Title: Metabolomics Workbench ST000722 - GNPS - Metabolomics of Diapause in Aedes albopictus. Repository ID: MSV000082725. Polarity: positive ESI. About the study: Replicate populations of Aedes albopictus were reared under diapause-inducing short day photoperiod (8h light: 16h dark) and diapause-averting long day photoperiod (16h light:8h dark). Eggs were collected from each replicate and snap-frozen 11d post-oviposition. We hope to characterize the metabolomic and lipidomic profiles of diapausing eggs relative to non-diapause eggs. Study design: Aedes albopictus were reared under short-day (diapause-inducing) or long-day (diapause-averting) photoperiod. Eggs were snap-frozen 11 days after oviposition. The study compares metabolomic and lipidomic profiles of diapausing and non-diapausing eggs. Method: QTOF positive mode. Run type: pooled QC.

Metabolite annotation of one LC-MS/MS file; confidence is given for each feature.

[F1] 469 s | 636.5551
263.2356   0.02; 335.2579   0.08 C21H35O3+; 337.2739   0.41 C21H37O3+; 339.2899   0.45 C21H39O3+; 341.3056   0.09 C21H41O3+; 601.5200   1.00 C39H69O4+ (loss of H2O + NH3); 619.5303   0.28 C39H71O5+ (loss of NH3); 636.5579   0.74 C39H74NO5+ precursor
Best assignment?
Head-group and chain ions give diacylglycerol: DG 18:1_18:2, C39H70O5, [M+NH4]+. Chain lengths come from the fragments; sn-positions and double-bond positions are open.

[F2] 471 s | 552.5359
252.2666   0.04; 264.2682   1.00 C18H34N+; 282.2794   0.36 C18H36NO+; 534.5242   0.50 C35H68NO2+ (loss of H2O)
What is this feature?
[M+H]+ of Cer 18:1;O2/17:0, C35H69NO3 (rule-based lipid annotation).

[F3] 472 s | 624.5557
311.2577   0.04; 325.2738   0.35 C20H37O3+; 327.2897   0.17 C20H39O3+; 337.2742   0.15 C21H37O3+; 339.2877   0.44 C21H39O3+; 353.3093   0.04; 589.5194   1.00 C38H69O4+ (loss of H2O + NH3); 607.5307   0.09 C38H71O5+ (loss of NH3); 624.5554   0.74 C38H74NO5+ precursor
Annotation?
DG 35:2, C38H70O5, [M+NH4]+; diacylglycerol by its class-specific fragments. Only the total of carbons and double bonds is known.

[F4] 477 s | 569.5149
312.2699   0.05; 313.2753   0.30 C19H37O3+; 551.5022   1.00 C35H67O4+ (loss of H2O); 551.5717   0.03; 552.5132   0.05; 552.5471   0.04; 569.5183   0.03 C35H69O5+ precursor
What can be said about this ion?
Ion formula probably C35H69O5+.

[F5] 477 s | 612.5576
239.2364   0.03; 257.2471   0.02; 265.2524   0.04; 311.2574   0.09 C19H35O3+; 313.2725   0.77 C19H37O3+; 339.2880   0.77 C21H39O3+; 341.3044   0.09 C21H41O3+; 577.5172   1.00 C37H69O4+ (loss of H2O + NH3); 595.5284   0.14 C37H71O5+ (loss of NH3); 612.5540   0.15 C37H74NO5+ precursor
Identity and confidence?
Lipid: DG 16:0_18:1 (C37H70O5, [M+NH4]+). Chain lengths come from the fragments; sn-positions and double-bond positions are open.

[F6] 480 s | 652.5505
121.1013   0.02; 135.1168   0.03; 219.2103   0.02; 237.2218   0.06 C16H29O+; 247.2415   0.03; 265.2537   0.07 C18H33O+; 353.2693   0.89 C21H37O4+; 355.2859   0.03; 379.2848   0.05 C23H39O4+; 381.3004   1.00 C23H41O4+; 547.4714   0.04; 575.5037   0.83 C37H67O4+ (loss of C2H7NO2); 635.5273   0.11 C39H71O6+ (loss of NH3); 650.4760   0.02; 652.5519   0.49 C39H74NO6+ precursor
Which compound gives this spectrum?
Likely formula C39H70O6 ([M+NH4]+, ion C39H74NO6+). Class: Glycerolipids.

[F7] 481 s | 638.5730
247.2424   0.03; 265.2529   0.06 C18H33O+; 339.2887   0.90 C21H39O3+; 603.5331   1.00 C39H71O4+ (loss of H2O + NH3); 621.5447   0.17 C39H73O5+ (loss of NH3); 638.5706   0.15 C39H76NO5+ precursor
Best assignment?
Level 3: DG 18:1_18:1 | C39H72O5 | [M+NH4]+. Double-bond positions are not determined.

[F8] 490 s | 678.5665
245.2262   0.01; 263.2369   0.03 C18H31O+; 265.2532   0.02; 379.2852   0.46 C23H39O4+; 381.3004   0.36 C23H41O4+; 407.3159   0.03 C25H43O4+; 573.4885   0.02 C37H65O4+; 601.5194   0.29 C39H69O4+ (loss of C2H7NO2); 643.5355   0.01; 661.5405   0.09 C41H73O6+ (loss of NH3); 678.5685   1.00 C41H76NO6+ precursor
Identity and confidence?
Ion formula probably C41H76NO6+.

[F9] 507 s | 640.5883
311.2581   0.08 C19H35O3+; 339.2892   0.63 C21H39O3+; 341.3046   0.64 C21H41O3+; 369.3362   0.09 C23H45O3+; 605.5497   1.00 C39H73O4+ (loss of H2O + NH3); 623.5602   0.12 C39H75O5+ (loss of NH3); 640.5872   0.23 C39H78NO5+ precursor
Which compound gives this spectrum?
DG 18:0_18:1, C39H74O5, [M+NH4]+; diacylglycerol by its class-specific fragments.

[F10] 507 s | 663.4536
383.1385   0.02 C22H24O4P+; 439.2051   0.08 C26H32O4P+; 495.2649   0.31 C30H40O4P+; 551.3254   0.29 C34H48O4P+; 607.3900   0.37 C38H56O4P+ (loss of C4H8); 645.5508   0.01; 663.4537   1.00 C42H64O4P+ precursor
What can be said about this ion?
Level 2: Tris(2,4-di-tert-butylphenyl)phosphate | C42H63O4P | [M+H]+ | CC(C)(C)c1ccc(OP(=O)(Oc2ccc(C(C)(C)C)cc2C(C)(C)C)Oc2ccc(C(C)(C)C)cc2C(C)(C)C)c(C(C)(C)C)c1

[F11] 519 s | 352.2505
74.0972   1.00 C4H12N+; 88.1149   0.03; 149.0218   0.03; 317.2498   0.03; 352.2504   0.42 C20H34NO4+ precursor
Which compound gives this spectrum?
The ion is C20H34NO4+.

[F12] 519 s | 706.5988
191.1790   0.01; 209.1912   0.01; 257.2114   0.02 C15H29O3+; 283.2271   0.05 C17H31O3+; 311.2584   0.01; 407.3165   0.03 C25H43O4+; 409.3300   0.03 C25H45O4+; 435.3470   0.06 C27H47O4+; 463.3793   0.39 C29H51O4+; 465.3911   0.22 C29H53O4+; 489.3968   0.04; 491.4119   0.32 C31H55O4+; 519.4370   0.03; 547.4706   0.05 C35H63O4+; 565.5552   0.03 C37H73O3+; 575.5095   0.01; 601.5037   0.01; 706.5981   1.00 C43H80NO6+ precursor
Which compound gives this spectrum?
triacylglycerol; TG 40:3; C43H76O6; [M+NH4]+. Only the total of carbons and double bonds is known.

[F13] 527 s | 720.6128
283.2280   0.01; 421.3318   0.03 C26H45O4+; 449.3631   0.14 C28H49O4+; 477.3932   0.23 C30H53O4+; 479.4110   0.04 C30H55O4+; 491.4097   0.10 C31H55O4+; 519.4407   0.59 C33H59O4+; 575.5031   0.02; 579.5319   0.10 C37H71O4+; 703.5936   0.02; 720.6143   1.00 C44H82NO6+ precursor
Identity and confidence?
triacylglycerol; TG 41:3; C44H78O6; [M+NH4]+.

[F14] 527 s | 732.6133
184.0733   0.05; 189.1637   0.02; 191.1789   0.01; 207.1731   0.02; 209.1893   0.01; 281.2135   0.01; 283.2267   0.10 C17H31O3+; 311.2574   0.01; 461.3621   0.02 C29H49O4+; 489.3938   0.38 C31H53O4+; 491.4092   0.47 C31H55O4+; 493.4286   0.02; 517.4250   0.06 C33H57O4+; 519.4427   0.02; 591.5725   0.06 C39H75O3+; 715.5927   0.02; 732.6111   1.00 C45H82NO6+ precursor
Best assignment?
[M+NH4]+ of TG 42:4, C45H78O6 (rule-based lipid annotation).

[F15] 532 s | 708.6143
257.2111   0.02; 409.3299   0.11 C25H45O4+; 437.3621   0.18 C27H49O4+; 465.3929   1.00 C29H53O4+; 491.4095   0.33 C31H55O4+; 493.4232   0.20 C31H57O4+; 519.4385   0.09 C33H59O4+; 547.4733   0.04 C35H63O4+; 575.5016   0.04; 603.5308   0.05 C39H71O4+; 708.6120   0.97 C43H82NO6+ precursor
Annotation?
Level 3: TG 40:2 | C43H78O6 | [M+NH4]+. Sum composition; the individual chains are not resolved.

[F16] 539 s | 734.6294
191.1797   0.03; 209.1898   0.04; 257.2112   0.02; 283.2275   0.12 C17H31O3+; 311.2595   0.05 C19H35O3+; 463.3793   0.21 C29H51O4+; 491.4099   1.00 C31H55O4+; 493.4252   0.54 C31H57O4+; 517.4269   0.17 C33H57O4+; 519.4416   0.33 C33H59O4+; 547.4731   0.04; 717.6060   0.05 C45H81O6+ (loss of NH3); 732.2890   0.02; 734.6299   0.56 C45H84NO6+ precursor
Best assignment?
[M+NH4]+ of TG 42:3, C45H80O6 (rule-based lipid annotation).

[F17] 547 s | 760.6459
184.0732   0.03; 189.1636   0.05 C14H21+; 207.1742   0.05 C14H23O+; 237.2214   0.02; 283.2270   0.06 C17H31O3+; 311.2580   0.19 C19H35O3+; 463.3781   0.03; 489.3945   0.32 C31H53O4+; 517.4249   0.70 C33H57O4+; 519.4402   1.00 C33H59O4+; 521.4565   0.03; 543.4422   0.04; 545.4562   0.06 C35H61O4+; 547.4694   0.04; 725.6103   0.02; 743.6198   0.09 C47H83O6+ (loss of NH3); 758.2194   0.03; 760.6428   0.64 C47H86NO6+ precursor
What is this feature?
Level 3: TG 44:4 | C47H82O6 | [M+NH4]+. Only the total of carbons and double bonds is known.

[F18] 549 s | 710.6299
183.1738   0.02; 411.3462   0.06 C25H47O4+; 437.3627   0.12 C27H49O4+; 439.3782   0.44 C27H51O4+; 465.3936   0.21 C29H53O4+; 467.4097   0.26 C29H55O4+; 493.4250   0.92 C31H57O4+; 521.4549   0.11 C33H61O4+; 549.4876   0.09 C35H65O4+; 577.5172   0.03; 693.6081   0.02; 710.6293   1.00 C43H84NO6+ precursor
Annotation?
Level 3: TG 40:1 | C43H80O6 | [M+NH4]+.

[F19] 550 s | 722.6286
423.3459   0.04 C26H47O4+; 449.3595   0.05 C28H49O4+; 451.3748   0.09; 465.3932   0.02; 477.3931   0.08 C30H53O4+; 479.4122   0.18; 481.4139   0.01; 493.4201   0.22; 505.4237   0.07 C32H57O4+; 507.4385   0.02; 521.4560   0.54 C33H61O4+; 549.4883   0.02 C35H65O4+; 577.5161   0.02 C37H69O4+; 673.6219   0.01; 705.5088   0.01; 705.6103   0.02; 705.7216   0.02; 722.6295   1.00 C44H84NO6+ precursor
Best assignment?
Lipid: TG 41:2 (C44H80O6, [M+NH4]+). Sum composition; the individual chains are not resolved.

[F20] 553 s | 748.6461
237.2204   0.03; 311.2579   0.09 C19H35O3+; 449.3591   0.03; 477.3929   0.49 C30H53O4+; 491.4081   0.03; 505.4239   0.37 C32H57O4+; 507.4399   0.05 C32H59O4+; 519.4401   0.59 C33H59O4+; 547.4712   0.93 C35H63O4+; 731.6160   0.03; 748.6423   1.00 C46H86NO6+ precursor
What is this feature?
triacylglycerol; TG 43:3; C46H82O6; [M+NH4]+. Sum composition; the individual chains are not resolved.

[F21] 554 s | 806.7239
88.1125   0.04 C5H14N+; 519.4400   0.05 C33H59O4+; 521.4563   0.03; 535.4337   0.08 C33H59O5+; 547.4714   1.00 C35H63O4+; 548.4730   0.05; 549.4867   0.54 C35H65O4+; 575.5027   0.07 C37H67O4+; 789.6552   0.05
Identity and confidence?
Lipid: TG 47:2 (C50H92O6, [M+NH4]+). Only the total of carbons and double bonds is known.

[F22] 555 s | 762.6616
121.1007   0.02; 135.1161   0.02; 191.1786   0.03; 209.1891   0.06 C14H25O+; 237.2204   0.04 C16H29O+; 283.2260   0.05 C17H31O3+; 311.2575   0.05 C19H35O3+; 465.3928   0.11 C29H53O4+; 491.4071   0.75 C31H55O4+; 517.7880   0.03; 519.4383   1.00 C33H59O4+; 545.4562   0.13 C35H61O4+; 547.4708   0.33 C35H63O4+; 573.4866   0.06 C37H65O4+; 680.6167   0.02; 745.6337   0.16 C47H85O6+ (loss of NH3); 760.2313   0.04; 762.6581   0.49 C47H88NO6+ precursor
Which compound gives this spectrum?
triacylglycerol; TG 44:3; C47H84O6; [M+NH4]+. Only the total of carbons and double bonds is known.

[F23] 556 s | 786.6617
184.0717   0.03; 189.1624   0.02; 311.2578   0.02 C19H35O3+; 337.2722   0.04 C21H37O3+; 339.2890   0.05 C21H39O3+; 465.3926   0.05 C29H53O4+; 487.3793   0.04 C31H51O4+; 489.3940   0.05 C31H53O4+; 491.4100   0.02; 515.4100   0.10 C33H55O4+; 519.4411   0.09 C33H59O4+; 543.4413   0.30 C35H59O4+; 545.4561   0.57 C35H61O4+; 547.4720   0.24 C35H63O4+; 569.4565   0.02; 573.4859   0.02; 769.6335   0.10 C49H85O6+ (loss of NH3); 786.6571   1.00 C49H88NO6+ precursor
What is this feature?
[M+NH4]+ of TG 46:5, C49H84O6 (rule-based lipid annotation).

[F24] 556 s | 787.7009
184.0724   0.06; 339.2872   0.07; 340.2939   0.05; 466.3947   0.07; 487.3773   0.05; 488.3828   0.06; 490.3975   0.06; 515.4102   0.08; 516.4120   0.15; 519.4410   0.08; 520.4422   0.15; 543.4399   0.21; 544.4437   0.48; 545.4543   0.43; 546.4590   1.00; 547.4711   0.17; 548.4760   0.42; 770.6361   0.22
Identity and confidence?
Not annotated.

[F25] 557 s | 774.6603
311.2591   0.02; 337.2757   0.02; 477.3934   0.14 C30H53O4+; 503.4082   0.20 C32H55O4+; 505.4211   0.02; 517.4251   0.03 C33H57O4+; 519.4404   0.03 C33H59O4+; 531.4371   0.10; 533.4556   0.09 C34H61O4+; 545.4568   0.19 C35H61O4+; 547.4720   0.07 C35H63O4+; 573.4875   0.54 C37H65O4+; 757.6298   0.03 C48H85O6+ (loss of NH3); 774.6592   1.00 C48H88NO6+ precursor
Annotation?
[M+NH4]+ of TG 45:4, C48H84O6 (rule-based lipid annotation). Sum composition; the individual chains are not resolved.

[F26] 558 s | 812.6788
283.2263   0.02 C17H31O3+; 285.2201   0.02 C20H29O+; 311.2585   0.05 C19H35O3+; 491.4087   0.14 C31H55O4+; 493.4250   0.21 C31H57O4+; 515.4058   0.03; 517.4238   0.07 C33H57O4+; 519.4406   0.04 C33H59O4+; 541.4252   0.19 C35H57O4+; 545.4563   0.02 C35H61O4+; 547.4709   0.08 C35H63O4+; 569.4565   0.15 C37H61O4+; 571.4728   0.24 C37H63O4+; 573.4863   0.11 C37H65O4+; 595.4730   0.07 C39H63O4+; 777.6378   0.02 C51H85O5+ (loss of H2O + NH3); 795.6494   0.15 C51H87O6+ (loss of NH3); 812.6734   1.00 C51H90NO6+ precursor
What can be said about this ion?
triacylglycerol; TG 48:6; C51H86O6; [M+NH4]+. Only the total of carbons and double bonds is known.

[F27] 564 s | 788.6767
189.1634   0.09 C14H21+; 207.1741   0.10 C14H23O+; 237.2211   0.06 C16H29O+; 311.2574   0.22 C19H35O3+; 489.3947   0.04 C31H53O4+; 491.4093   0.15 C31H55O4+; 493.4244   0.04; 517.4230   0.63 C33H57O4+; 519.4407   0.11 C33H59O4+; 545.4545   0.47 C35H61O4+; 547.4700   1.00 C35H63O4+; 549.0034   0.04; 549.3564   0.04; 573.4868   0.15 C37H65O4+; 753.6406   0.06 C49H85O5+ (loss of H2O + NH3); 771.6495   0.23 C49H87O6+ (loss of NH3); 786.1664   0.05; 788.6743   0.44 C49H90NO6+ precursor
Which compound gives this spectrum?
Level 3: TG 46:4 | C49H86O6 | [M+NH4]+. Sum composition; the individual chains are not resolved.

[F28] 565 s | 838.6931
201.1639   0.04 C15H21+; 267.2109   0.04 C20H27+; 269.2254   0.02; 283.2262   0.03 C17H31O3+; 285.2212   0.06 C20H29O+; 287.2364   0.02 C20H31O+; 311.2581   0.15 C19H35O3+; 493.4224   0.02; 517.4251   0.21 C33H57O4+; 519.4401   0.52 C33H59O4+; 547.4707   0.03 C35H63O4+; 567.4406   0.23 C37H59O4+; 573.4841   0.03 C37H65O4+; 595.4716   0.33 C39H63O4+; 597.4872   0.21 C39H65O4+; 821.6656   0.18 C53H89O6+ (loss of NH3); 836.0202   0.02; 838.6900   1.00 C53H92NO6+ precursor
Best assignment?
Lipid: TG 50:7 (C53H88O6, [M+NH4]+).

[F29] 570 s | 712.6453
239.2333   0.01; 411.3450   0.23 C25H47O4+; 439.3762   0.49 C27H51O4+; 467.4100   0.10 C29H55O4+; 495.4371   0.17; 523.4696   0.06 C33H63O4+; 551.5023   0.18 C35H67O4+; 579.5338   0.22 C37H71O4+; 712.6406   1.00 C43H86NO6+ precursor
What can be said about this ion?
Level 3: TG 40:0 | C43H82O6 | [M+NH4]+. Only the total of carbons and double bonds is known.
